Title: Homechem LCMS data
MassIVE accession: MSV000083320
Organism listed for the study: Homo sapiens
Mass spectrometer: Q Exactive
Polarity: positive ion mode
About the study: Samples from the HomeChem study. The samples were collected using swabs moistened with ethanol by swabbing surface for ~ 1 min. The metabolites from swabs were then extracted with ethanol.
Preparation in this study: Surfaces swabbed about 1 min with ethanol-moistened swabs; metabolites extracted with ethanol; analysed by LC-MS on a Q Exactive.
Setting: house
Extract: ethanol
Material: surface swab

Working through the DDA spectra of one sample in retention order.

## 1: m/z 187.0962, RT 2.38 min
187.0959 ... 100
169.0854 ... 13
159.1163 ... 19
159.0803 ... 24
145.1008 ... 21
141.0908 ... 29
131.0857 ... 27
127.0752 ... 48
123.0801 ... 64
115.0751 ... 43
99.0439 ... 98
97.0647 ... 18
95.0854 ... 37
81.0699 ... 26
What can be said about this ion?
Composition C9H15O4+; not identified further.
Fragment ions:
81.0699 = C6H9+
95.0854 = C7H11+
97.0647 = C6H9O+
99.0439 = C5H7O2+
115.0751 = C6H11O2+
123.0801 = C8H11O+
127.0752 = C7H11O2+
141.0908 = C8H13O2+
169.0854 = C9H13O3+
187.0959 = precursor

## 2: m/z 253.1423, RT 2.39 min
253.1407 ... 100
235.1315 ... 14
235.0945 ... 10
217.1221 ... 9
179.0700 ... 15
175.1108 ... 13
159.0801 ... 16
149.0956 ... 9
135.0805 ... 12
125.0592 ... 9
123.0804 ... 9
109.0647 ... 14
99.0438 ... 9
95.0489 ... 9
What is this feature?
No confident match or formula.

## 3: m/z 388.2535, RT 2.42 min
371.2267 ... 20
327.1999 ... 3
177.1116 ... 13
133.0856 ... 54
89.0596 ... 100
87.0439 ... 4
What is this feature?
[M+NH4]+ of C16H34O9: Octaethylene glycol, OCCOCCOCCOCCOCCOCCOCCOCCO.
Fragment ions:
89.0596 = C4H9O2+
133.0856 = C6H13O3+
177.1116 = C8H17O4+
371.2267 = C16H35O9+
Structure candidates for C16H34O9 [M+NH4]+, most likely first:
91% Octaethylene glycol, OCCOCCOCCOCCOCCOCCOCCOCCO
9% not listed

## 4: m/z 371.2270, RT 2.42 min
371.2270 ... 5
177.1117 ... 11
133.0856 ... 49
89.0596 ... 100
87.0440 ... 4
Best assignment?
Composition C16H35O9+; not identified further. Likely class: Organooxygen compounds.
Fragment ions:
87.0440 = C4H7O2+
89.0596 = C4H9O2+
133.0856 = C6H13O3+
177.1117 = C8H17O4+
371.2270 = precursor

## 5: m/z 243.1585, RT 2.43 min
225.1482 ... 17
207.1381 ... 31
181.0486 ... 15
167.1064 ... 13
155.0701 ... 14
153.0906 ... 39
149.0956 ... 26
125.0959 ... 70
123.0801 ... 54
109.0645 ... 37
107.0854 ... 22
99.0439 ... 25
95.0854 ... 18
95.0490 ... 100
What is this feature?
C13H23O4+; most likely C13H22O4 as [M+H]+. No structure assigned.
Fragment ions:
95.0490 = C6H7O+
95.0854 = C7H11+
99.0439 = C5H7O2+
107.0854 = C8H11+
109.0645 = C7H9O+
123.0801 = C8H11O+
125.0959 = C8H13O+
149.0956 = C10H13O+
153.0906 = C9H13O2+
155.0701 = C8H11O3+
167.1064 = C10H15O2+
207.1381 = C13H19O2+
225.1482 = C13H21O3+

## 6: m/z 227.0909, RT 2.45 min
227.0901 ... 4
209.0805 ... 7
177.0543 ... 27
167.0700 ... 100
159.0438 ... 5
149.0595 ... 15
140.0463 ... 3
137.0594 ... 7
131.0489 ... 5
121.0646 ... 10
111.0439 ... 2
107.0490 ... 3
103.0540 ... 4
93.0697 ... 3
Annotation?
C11H15O5+; most likely C11H14O5 as [M+H]+. No structure assigned.
Fragment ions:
121.0646 = C8H9O+
131.0489 = C9H7O+
137.0594 = C8H9O2+
149.0595 = C9H9O2+
159.0438 = C10H7O2+
167.0700 = C9H11O3+
177.0543 = C10H9O3+
209.0805 = C11H13O4+
227.0901 = precursor

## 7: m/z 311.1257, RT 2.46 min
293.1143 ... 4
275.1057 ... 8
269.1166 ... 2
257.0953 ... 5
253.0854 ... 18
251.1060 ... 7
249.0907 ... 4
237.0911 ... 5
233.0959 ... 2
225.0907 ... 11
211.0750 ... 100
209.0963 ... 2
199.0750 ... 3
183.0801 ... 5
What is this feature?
Not annotated.

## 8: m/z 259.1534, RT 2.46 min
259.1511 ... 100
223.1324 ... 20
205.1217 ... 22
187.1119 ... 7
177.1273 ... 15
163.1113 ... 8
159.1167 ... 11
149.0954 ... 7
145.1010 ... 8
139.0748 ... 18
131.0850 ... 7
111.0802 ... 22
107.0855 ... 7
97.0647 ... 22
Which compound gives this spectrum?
No annotation.

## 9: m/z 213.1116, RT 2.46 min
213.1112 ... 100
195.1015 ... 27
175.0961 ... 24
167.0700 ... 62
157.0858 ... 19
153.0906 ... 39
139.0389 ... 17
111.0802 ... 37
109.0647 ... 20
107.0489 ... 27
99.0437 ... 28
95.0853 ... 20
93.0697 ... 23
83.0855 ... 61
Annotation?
Composition C11H17O4+; not identified further.
Fragment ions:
83.0855 = C6H11+
93.0697 = C7H9+
95.0853 = C7H11+
99.0437 = C5H7O2+
107.0489 = C7H7O+
109.0647 = C7H9O+
111.0802 = C7H11O+
139.0389 = C7H7O3+
153.0906 = C9H13O2+
157.0858 = C8H13O3+
167.0700 = C9H11O3+
175.0961 = C8H15O4+
195.1015 = C11H15O3+
213.1112 = precursor

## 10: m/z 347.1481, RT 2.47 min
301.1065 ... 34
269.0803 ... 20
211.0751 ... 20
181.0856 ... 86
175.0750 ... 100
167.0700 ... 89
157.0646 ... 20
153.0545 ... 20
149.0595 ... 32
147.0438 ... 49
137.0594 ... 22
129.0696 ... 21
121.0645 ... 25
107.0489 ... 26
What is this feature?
Composition C19H23O6+; not identified further.
Fragment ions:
107.0489 = C7H7O+
121.0645 = C8H9O+
129.0696 = C10H9+
137.0594 = C8H9O2+
147.0438 = C9H7O2+
149.0595 = C9H9O2+
153.0545 = C8H9O3+
157.0646 = C11H9O+
167.0700 = C9H11O3+
175.0750 = C11H11O2+
181.0856 = C10H13O3+
211.0751 = C14H11O2+
269.0803 = C16H13O4+
301.1065 = C17H17O5+

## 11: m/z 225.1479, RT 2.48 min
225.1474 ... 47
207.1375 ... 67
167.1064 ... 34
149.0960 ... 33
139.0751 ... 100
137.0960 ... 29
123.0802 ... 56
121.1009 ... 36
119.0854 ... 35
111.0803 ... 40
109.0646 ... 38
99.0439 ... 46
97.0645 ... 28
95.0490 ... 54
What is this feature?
Composition C13H21O3+; not identified further.
Fragment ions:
95.0490 = C6H7O+
97.0645 = C6H9O+
99.0439 = C5H7O2+
109.0646 = C7H9O+
111.0803 = C7H11O+
119.0854 = C9H11+
121.1009 = C9H13+
123.0802 = C8H11O+
137.0960 = C9H13O+
139.0751 = C8H11O2+
149.0960 = C10H13O+
167.1064 = C10H15O2+
207.1375 = C13H19O2+
225.1474 = precursor

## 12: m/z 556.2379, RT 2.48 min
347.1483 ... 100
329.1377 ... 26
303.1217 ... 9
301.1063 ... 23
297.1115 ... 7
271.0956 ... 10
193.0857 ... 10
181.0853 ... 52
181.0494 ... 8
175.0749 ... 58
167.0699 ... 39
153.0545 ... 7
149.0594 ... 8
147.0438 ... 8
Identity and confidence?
C26H38NO12+; most likely C26H34O12 as [M+NH4]+. No structure assigned.
Fragment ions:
147.0438 = C9H7O2+
149.0594 = C9H9O2+
153.0545 = C8H9O3+
167.0699 = C9H11O3+
175.0749 = C11H11O2+
181.0494 = C9H9O4+
181.0853 = C10H13O3+
193.0857 = C11H13O3+
271.0956 = C16H15O4+
297.1115 = C18H17O4+
301.1063 = C17H17O5+
303.1217 = C17H19O5+
329.1377 = C19H21O5+
347.1483 = C19H23O6+

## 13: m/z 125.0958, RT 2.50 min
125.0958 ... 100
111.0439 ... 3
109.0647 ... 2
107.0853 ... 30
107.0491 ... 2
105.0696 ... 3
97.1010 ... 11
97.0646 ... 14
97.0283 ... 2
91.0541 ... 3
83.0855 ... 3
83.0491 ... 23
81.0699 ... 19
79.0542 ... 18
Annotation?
Composition C8H13O+; not identified further.
Fragment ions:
79.0542 = C6H7+
81.0699 = C6H9+
83.0491 = C5H7O+
83.0855 = C6H11+
91.0541 = C7H7+
97.0646 = C6H9O+
97.1010 = C7H13+
107.0853 = C8H11+
109.0647 = C7H9O+
125.0958 = precursor

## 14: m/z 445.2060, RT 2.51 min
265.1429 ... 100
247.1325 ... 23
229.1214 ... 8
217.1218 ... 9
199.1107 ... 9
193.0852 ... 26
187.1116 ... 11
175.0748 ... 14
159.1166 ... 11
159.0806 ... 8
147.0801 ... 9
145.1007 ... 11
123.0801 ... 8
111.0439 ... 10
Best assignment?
Level 3: C21H32O10 | [M+H]+ | CC(C=CC1(O)C2(C)COC1(C)CC(OC1OC(CO)C(O)C(O)C1O)C2)=CC(=O)O or isomer.
Fragment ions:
111.0439 = C6H7O2+
123.0801 = C8H11O+
145.1007 = C11H13+
147.0801 = C10H11O+
159.0806 = C11H11O+
159.1166 = C12H15+
175.0748 = C11H11O2+
187.1116 = C13H15O+
193.0852 = C11H13O3+
199.1107 = C14H15O+
217.1218 = C14H17O2+
229.1214 = C15H17O2+
247.1325 = C15H19O3+
265.1429 = C15H21O4+

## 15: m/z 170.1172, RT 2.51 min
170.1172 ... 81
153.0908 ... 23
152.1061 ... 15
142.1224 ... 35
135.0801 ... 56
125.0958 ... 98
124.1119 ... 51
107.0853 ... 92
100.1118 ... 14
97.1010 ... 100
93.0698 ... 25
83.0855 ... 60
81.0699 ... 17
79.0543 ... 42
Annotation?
Composition C9H16NO2+; not identified further.
Fragment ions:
79.0543 = C6H7+
81.0699 = C6H9+
83.0855 = C6H11+
93.0698 = C7H9+
97.1010 = C7H13+
100.1118 = C6H14N+
107.0853 = C8H11+
124.1119 = C8H14N+
125.0958 = C8H13O+
135.0801 = C9H11O+
142.1224 = C8H16NO+
152.1061 = C9H14NO+
153.0908 = C9H13O2+
170.1172 = precursor
Structure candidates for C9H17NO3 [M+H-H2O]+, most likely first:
10% 9-amino-9-oxononanoic acid, NC(=O)CCCCCCCC(=O)O
90% not listed

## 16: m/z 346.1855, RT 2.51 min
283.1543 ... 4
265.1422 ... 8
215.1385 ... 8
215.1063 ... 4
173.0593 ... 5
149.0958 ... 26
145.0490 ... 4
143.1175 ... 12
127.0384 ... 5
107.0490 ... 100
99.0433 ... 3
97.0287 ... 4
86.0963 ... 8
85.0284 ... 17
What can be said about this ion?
Composition C16H28NO7+; not identified further.
Fragment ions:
85.0284 = C4H5O2+
97.0287 = C5H5O2+
107.0490 = C7H7O+
127.0384 = C6H7O3+
145.0490 = C6H9O4+
149.0958 = C10H13O+
173.0593 = C11H9O2+
265.1422 = C15H21O4+
283.1543 = C15H23O5+

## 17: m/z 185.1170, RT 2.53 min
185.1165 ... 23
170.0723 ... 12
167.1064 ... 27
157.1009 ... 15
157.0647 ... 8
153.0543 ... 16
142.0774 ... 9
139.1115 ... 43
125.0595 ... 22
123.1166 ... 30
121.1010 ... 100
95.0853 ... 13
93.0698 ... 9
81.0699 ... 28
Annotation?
Composition C10H17O3+; not identified further.
Fragment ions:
81.0699 = C6H9+
93.0698 = C7H9+
95.0853 = C7H11+
121.1010 = C9H13+
123.1166 = C9H15+
125.0595 = C7H9O2+
139.1115 = C9H15O+
167.1064 = C10H15O2+
185.1165 = precursor

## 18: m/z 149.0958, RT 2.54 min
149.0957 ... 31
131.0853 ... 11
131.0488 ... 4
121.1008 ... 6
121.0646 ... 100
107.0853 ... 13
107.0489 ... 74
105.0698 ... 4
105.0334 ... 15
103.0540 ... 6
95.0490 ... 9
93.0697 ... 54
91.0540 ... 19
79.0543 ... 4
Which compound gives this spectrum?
Composition C10H13O+; not identified further.
Fragment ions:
79.0543 = C6H7+
91.0540 = C7H7+
93.0697 = C7H9+
95.0490 = C6H7O+
103.0540 = C8H7+
105.0334 = C7H5O+
107.0489 = C7H7O+
107.0853 = C8H11+
121.0646 = C8H9O+
121.1008 = C9H13+
131.0853 = C10H11+
149.0957 = precursor

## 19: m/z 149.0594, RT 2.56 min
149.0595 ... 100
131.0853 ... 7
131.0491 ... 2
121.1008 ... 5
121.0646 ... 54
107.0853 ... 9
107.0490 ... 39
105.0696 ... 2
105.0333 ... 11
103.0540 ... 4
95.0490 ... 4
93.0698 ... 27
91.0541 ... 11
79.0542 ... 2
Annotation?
Composition C9H9O2+; not identified further.
Fragment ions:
79.0542 = C6H7+
91.0541 = C7H7+
93.0698 = C7H9+
95.0490 = C6H7O+
103.0540 = C8H7+
105.0333 = C7H5O+
105.0696 = C8H9+
107.0490 = C7H7O+
121.0646 = C8H9O+
131.0491 = C9H7O+
149.0595 = precursor

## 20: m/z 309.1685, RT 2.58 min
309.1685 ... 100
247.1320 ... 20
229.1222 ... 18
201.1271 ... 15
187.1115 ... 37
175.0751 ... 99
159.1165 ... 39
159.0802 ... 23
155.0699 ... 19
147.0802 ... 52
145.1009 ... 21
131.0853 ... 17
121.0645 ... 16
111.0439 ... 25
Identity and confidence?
Composition C17H25O5+; not identified further.
Fragment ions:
111.0439 = C6H7O2+
121.0645 = C8H9O+
131.0853 = C10H11+
145.1009 = C11H13+
147.0802 = C10H11O+
155.0699 = C8H11O3+
159.0802 = C11H11O+
159.1165 = C12H15+
175.0751 = C11H11O2+
187.1115 = C13H15O+
201.1271 = C14H17O+
229.1222 = C15H17O2+
247.1320 = C15H19O3+
309.1685 = precursor

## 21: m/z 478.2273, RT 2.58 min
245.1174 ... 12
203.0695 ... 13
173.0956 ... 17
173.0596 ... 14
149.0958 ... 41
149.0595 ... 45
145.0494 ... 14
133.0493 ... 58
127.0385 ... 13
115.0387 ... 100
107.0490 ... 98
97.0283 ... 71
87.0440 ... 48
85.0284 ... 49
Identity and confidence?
Level 2: C21H32O11 | [M+NH4]+ | C1OC(OCC2OC(OC(C)CCc3ccc(O)cc3)C(O)C(O)C2O)C(O)C1(O)CO Stereochemistry is not determined.
Fragment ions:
85.0284 = C4H5O2+
87.0440 = C4H7O2+
97.0283 = C5H5O2+
107.0490 = C7H7O+
115.0387 = C5H7O3+
127.0385 = C6H7O3+
133.0493 = C5H9O4+
145.0494 = C6H9O4+
149.0595 = C9H9O2+
149.0958 = C10H13O+
173.0596 = C11H9O2+
173.0956 = C12H13O+
203.0695 = C12H11O3+
245.1174 = C15H17O3+

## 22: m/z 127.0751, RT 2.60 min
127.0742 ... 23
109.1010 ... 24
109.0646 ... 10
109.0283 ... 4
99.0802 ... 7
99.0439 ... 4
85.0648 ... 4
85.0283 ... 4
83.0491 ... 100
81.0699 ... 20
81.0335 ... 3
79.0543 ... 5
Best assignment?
Composition C7H11O2+; not identified further.
Fragment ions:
79.0543 = C6H7+
81.0699 = C6H9+
83.0491 = C5H7O+
85.0648 = C5H9O+
99.0439 = C5H7O2+
99.0802 = C6H11O+
109.0646 = C7H9O+
127.0742 = precursor

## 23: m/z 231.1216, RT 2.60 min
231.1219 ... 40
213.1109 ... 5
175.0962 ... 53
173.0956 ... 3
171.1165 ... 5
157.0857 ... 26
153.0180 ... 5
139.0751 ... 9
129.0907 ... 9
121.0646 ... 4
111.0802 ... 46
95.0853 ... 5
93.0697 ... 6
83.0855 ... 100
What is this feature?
Composition C11H19O5+; not identified further.
Fragment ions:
83.0855 = C6H11+
93.0697 = C7H9+
95.0853 = C7H11+
111.0802 = C7H11O+
121.0646 = C8H9O+
129.0907 = C7H13O2+
139.0751 = C8H11O2+
157.0857 = C8H13O3+
175.0962 = C8H15O4+
213.1109 = C11H17O4+
231.1219 = precursor
Structure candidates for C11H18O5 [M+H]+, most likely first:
24% 8-(oxiran-2-ylmethoxy)-8-oxooctanoic acid, O=C(O)CCCCCCC(=O)OCC1CO1
3% O=C1CCCCCCC(=O)OC(CO)CO1 (in silico)
73% not listed

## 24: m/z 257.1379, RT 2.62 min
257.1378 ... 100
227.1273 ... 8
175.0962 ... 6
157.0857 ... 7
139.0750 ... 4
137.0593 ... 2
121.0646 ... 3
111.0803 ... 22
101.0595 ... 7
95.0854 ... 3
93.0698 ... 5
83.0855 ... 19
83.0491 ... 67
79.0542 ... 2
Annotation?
Tentative composition C13H21O5+.
Fragment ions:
83.0491 = C5H7O+
83.0855 = C6H11+
93.0698 = C7H9+
95.0854 = C7H11+
101.0595 = C5H9O2+
111.0803 = C7H11O+
121.0646 = C8H9O+
139.0750 = C8H11O2+
157.0857 = C8H13O3+
175.0962 = C8H15O4+
227.1273 = C12H19O4+
257.1378 = precursor

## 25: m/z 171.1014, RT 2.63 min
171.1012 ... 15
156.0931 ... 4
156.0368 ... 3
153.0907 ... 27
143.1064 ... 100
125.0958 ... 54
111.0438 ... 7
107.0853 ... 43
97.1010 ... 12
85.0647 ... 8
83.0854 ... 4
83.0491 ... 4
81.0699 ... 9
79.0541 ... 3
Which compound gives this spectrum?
Composition C9H15O3+; not identified further.
Fragment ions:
81.0699 = C6H9+
83.0854 = C6H11+
85.0647 = C5H9O+
97.1010 = C7H13+
107.0853 = C8H11+
111.0438 = C6H7O2+
125.0958 = C8H13O+
143.1064 = C8H15O2+
153.0907 = C9H13O2+
171.1012 = precursor

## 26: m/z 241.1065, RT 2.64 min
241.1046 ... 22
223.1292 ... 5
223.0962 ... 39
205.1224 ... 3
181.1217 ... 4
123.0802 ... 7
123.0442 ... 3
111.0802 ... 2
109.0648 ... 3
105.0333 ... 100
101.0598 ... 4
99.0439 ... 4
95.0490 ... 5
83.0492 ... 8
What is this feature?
C12H17O5+; most likely C12H16O5 as [M+H]+. No structure assigned. Likely class: Benzene and substituted derivatives.
Fragment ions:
83.0492 = C5H7O+
95.0490 = C6H7O+
99.0439 = C5H7O2+
101.0598 = C5H9O2+
105.0333 = C7H5O+
123.0802 = C8H11O+
223.0962 = C12H15O4+
241.1046 = precursor
Structure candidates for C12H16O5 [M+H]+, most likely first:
49% [3-hydroxy-2,2-bis(hydroxymethyl)propyl] benzoate, O=C(OCC(CO)(CO)CO)c1ccccc1
51% not listed

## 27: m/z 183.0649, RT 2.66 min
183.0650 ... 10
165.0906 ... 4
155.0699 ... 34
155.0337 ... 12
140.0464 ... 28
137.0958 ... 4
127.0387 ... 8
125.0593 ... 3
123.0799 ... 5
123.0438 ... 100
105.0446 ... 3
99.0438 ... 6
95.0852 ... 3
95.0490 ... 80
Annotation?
C9H11O4+; most likely C9H10O4 as [M+H]+. No structure assigned.
Fragment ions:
95.0490 = C6H7O+
99.0438 = C5H7O2+
123.0438 = C7H7O2+
127.0387 = C6H7O3+
140.0464 = C7H8O3+•
155.0337 = C7H7O4+
155.0699 = C8H11O3+
183.0650 = precursor
Structure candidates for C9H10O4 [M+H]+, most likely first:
28% Syringaldehyde, COc1cc(C=O)cc(OC)c1O
3% 5-hydroxy-2,4-dimethoxybenzaldehyde, COc1cc(OC)c(C=O)cc1O
3% 4-hydroxy-2,5-dimethoxybenzaldehyde, COc1cc(C=O)c(OC)cc1O
66% not listed

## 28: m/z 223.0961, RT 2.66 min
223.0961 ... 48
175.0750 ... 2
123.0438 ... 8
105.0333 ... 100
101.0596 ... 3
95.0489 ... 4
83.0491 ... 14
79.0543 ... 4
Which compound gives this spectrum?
Composition C12H15O4+; not identified further.
Fragment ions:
83.0491 = C5H7O+
105.0333 = C7H5O+
123.0438 = C7H7O2+
223.0961 = precursor

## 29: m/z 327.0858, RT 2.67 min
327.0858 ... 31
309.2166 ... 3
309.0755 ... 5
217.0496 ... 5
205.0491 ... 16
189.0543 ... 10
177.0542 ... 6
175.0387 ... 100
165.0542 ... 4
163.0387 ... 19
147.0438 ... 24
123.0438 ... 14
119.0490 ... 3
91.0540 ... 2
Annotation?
Composition C18H15O6+; not identified further. Likely class: Flavonoids.
Fragment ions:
123.0438 = C7H7O2+
147.0438 = C9H7O2+
163.0387 = C9H7O3+
175.0387 = C10H7O3+
177.0542 = C10H9O3+
189.0543 = C11H9O3+
205.0491 = C11H9O4+
217.0496 = C12H9O4+
309.0755 = C18H13O5+
327.0858 = precursor

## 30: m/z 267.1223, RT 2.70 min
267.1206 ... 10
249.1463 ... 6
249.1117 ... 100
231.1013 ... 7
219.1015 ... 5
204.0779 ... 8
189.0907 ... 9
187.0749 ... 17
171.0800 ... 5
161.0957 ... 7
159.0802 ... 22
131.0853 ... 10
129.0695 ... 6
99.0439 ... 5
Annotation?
C14H19O5+; most likely C14H18O5 as [M+H]+. No structure assigned.
Fragment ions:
99.0439 = C5H7O2+
129.0695 = C10H9+
131.0853 = C10H11+
159.0802 = C11H11O+
161.0957 = C11H13O+
171.0800 = C12H11O+
187.0749 = C12H11O2+
189.0907 = C12H13O2+
219.1015 = C13H15O3+
231.1013 = C14H15O3+
249.1117 = C14H17O4+
267.1206 = precursor

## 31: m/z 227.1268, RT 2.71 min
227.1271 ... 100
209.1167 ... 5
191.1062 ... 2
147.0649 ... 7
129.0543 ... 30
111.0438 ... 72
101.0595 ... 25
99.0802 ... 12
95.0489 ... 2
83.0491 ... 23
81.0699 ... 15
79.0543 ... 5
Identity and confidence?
Composition C12H19O4+; not identified further.
Fragment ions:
79.0543 = C6H7+
81.0699 = C6H9+
83.0491 = C5H7O+
99.0802 = C6H11O+
101.0595 = C5H9O2+
111.0438 = C6H7O2+
129.0543 = C6H9O3+
147.0649 = C6H11O4+
209.1167 = C12H17O3+
227.1271 = precursor
Structure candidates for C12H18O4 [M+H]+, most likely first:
5% 7,14-dioxaspiro[5.8]tetradecane-8,13-dione, O=C1CCCCC(=O)OC2(CCCCC2)O1
5% 2,9-dioxabicyclo[8.2.2]tetradecane-3,8-dione, O=C1CCCCC(=O)OC2CCC(CC2)O1
3% 6-hex-5-ynoxy-6-oxohexanoic acid, C#CCCCCOC(=O)CCCCC(=O)O
87% not listed

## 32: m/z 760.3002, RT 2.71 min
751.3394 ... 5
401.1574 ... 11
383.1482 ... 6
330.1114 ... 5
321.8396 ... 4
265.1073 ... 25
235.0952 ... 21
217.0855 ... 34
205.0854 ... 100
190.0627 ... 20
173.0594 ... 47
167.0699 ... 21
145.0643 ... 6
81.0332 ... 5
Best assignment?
Putatively Eleutheroside E (C34H46O18, [M+NH4]+): COc1cc(C2OCC3C(c4cc(OC)c(OC5OC(CO)C(O)C(O)C5O)c(OC)c4)OCC23)cc(OC)c1OC1OC(CO)C(O)C(O)C1O Isomers are not excluded.
Fragment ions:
167.0699 = C9H11O3+
173.0594 = C11H9O2+
190.0627 = C11H10O3+•
205.0854 = C12H13O3+
217.0855 = C13H13O3+
235.0952 = C13H15O4+
265.1073 = C14H17O5+
330.1114 = C21H16NO3+
383.1482 = C22H23O6+
401.1574 = C22H25O7+

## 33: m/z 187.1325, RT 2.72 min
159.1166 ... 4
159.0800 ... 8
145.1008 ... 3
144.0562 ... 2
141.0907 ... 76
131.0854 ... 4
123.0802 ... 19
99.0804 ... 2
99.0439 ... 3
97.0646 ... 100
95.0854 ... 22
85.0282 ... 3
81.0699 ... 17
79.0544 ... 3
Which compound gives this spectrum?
C10H19O3+; most likely C10H18O3 as [M+H]+. No structure assigned.
Fragment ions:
81.0699 = C6H9+
95.0854 = C7H11+
97.0646 = C6H9O+
123.0802 = C8H11O+
141.0907 = C8H13O2+
Structure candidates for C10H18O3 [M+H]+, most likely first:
9% ethyl 3-(oxan-3-yl)propanoate, CCOC(=O)CCC1CCCOC1
4% ethyl 2-(2-methyloxan-4-yl)acetate, CCOC(=O)CC1CCOC(C)C1
87% not listed
